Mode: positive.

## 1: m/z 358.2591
81.0701 = 27% = C6H9+ | 93.0700 = 17% = C7H9+ | 95.0857 = 21% = C7H11+ | 107.0854 = 14% = C8H11+ | 121.1013 = 65% = C9H13+ | 131.0857 = 14% = C10H11+ | 139.1118 = 79% = C9H15O+ | 143.1069 = 47% = C8H15O2+ | 149.0961 = 24% = C10H13O+ | 214.1806 = 47% = C12H24NO2+ | 215.0475 = 18% | 217.1437 = 100% = C11H21O4+ | 239.1645 = 15% = C14H23O3+ | 309.2063 = 14% = C18H29O4+ (loss of CH7NO)
What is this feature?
The ion is C19H36NO5+. Elutes at 630 s.

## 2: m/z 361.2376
79.0545 = 15% = C6H7+ | 81.0701 = 21% = C6H9+ | 85.0650 = 15% | 91.0543 = 25% = C7H7+ | 93.0700 = 22% = C7H9+ | 95.0492 = 20% = C6H7O+ | 95.0856 = 56% = C7H11+ | 105.0700 = 15% = C8H9+ | 109.0649 = 100% = C7H9O+ | 117.0700 = 16% = C9H9+ | 123.0805 = 18% = C8H11O+ | 131.0856 = 20% = C10H11+ | 135.0805 = 26% = C9H11O+ | 149.0963 = 14%
What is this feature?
Level 3: related to the [M+H]+ ion of Hydrocortisone, CC12CCC(=O)C=C1CCC1C2C(O)CC2(C)C1CCC2(O)C(=O)CO, with +CH2 -O (-1.9793 Da). So [M+H]+ of C22H32O4. The scaffold is a hypothesis. Elutes at 630 s.

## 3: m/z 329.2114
81.0701 = 43% = C6H9+ | 91.0543 = 33% = C7H7+ | 93.0700 = 33% = C7H9+ | 95.0856 = 54% = C7H11+ | 105.0700 = 33% = C8H9+ | 109.0649 = 43% = C7H9O+ | 123.0805 = 36% = C8H11O+ | 131.0856 = 31% = C10H11+ | 143.0857 = 40% = C11H11+ | 165.0912 = 37% = C10H13O2+ | 213.1276 = 42% = C15H17O+ | 279.1746 = 74% = C20H23O+ (loss of CH6O2) | 297.1849 = 77% = C20H25O2+ (loss of CH4O) | 329.2116 = 100% = C21H29O3+ precursor
What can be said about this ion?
The ion is C21H29O3+. Elutes at 631 s.

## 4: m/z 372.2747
81.0702 = 9% = C6H9+ | 84.0446 = 34% = C4H6NO+ | 95.0856 = 12% = C7H11+ | 98.0602 = 17% = C5H8NO+ | 109.1013 = 12% = C8H13+ | 116.0708 = 59% = C5H10NO2+ | 130.0501 = 66% = C5H8NO3+ | 144.0657 = 21% = C6H10NO3+ | 162.0763 = 100% = C6H12NO4+ | 201.0313 = 78% | 202.0347 = 56% | 221.1330 = 26% | 291.1959 = 34% = C18H27O3+ (loss of C2H11NO2) | 295.1696 = 61%
What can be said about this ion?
Ion C20H38NO5+, likely [M+H]+ of C20H37NO5; structure open. Elutes at 631 s.

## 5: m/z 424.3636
85.1014 = 4% = C6H13+ | 89.0598 = 91% | 133.0860 = 73% | 151.0967 = 7% = C6H15O4+ | 177.1123 = 11% | 195.1227 = 5% = C8H19O5+ | 239.1492 = 100% = C10H23O6+ | 407.3369 = 3%
Identity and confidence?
Laureth-5, CCCCCCCCCCCCOCCOCCOCCOCCOCCO or a close isomer (C22H46O6, [M+NH4]+). Elutes at 632 s.
Ranked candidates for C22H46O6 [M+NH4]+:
Laureth-5, CCCCCCCCCCCCOCCOCCOCCOCCOCCO 0.49
something else 0.51

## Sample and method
Source given for the study: Ocean Environmental Samples
MS platform: Q Exactive
Method: Q Exactive
Study: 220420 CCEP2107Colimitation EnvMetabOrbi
Tags: Ocean
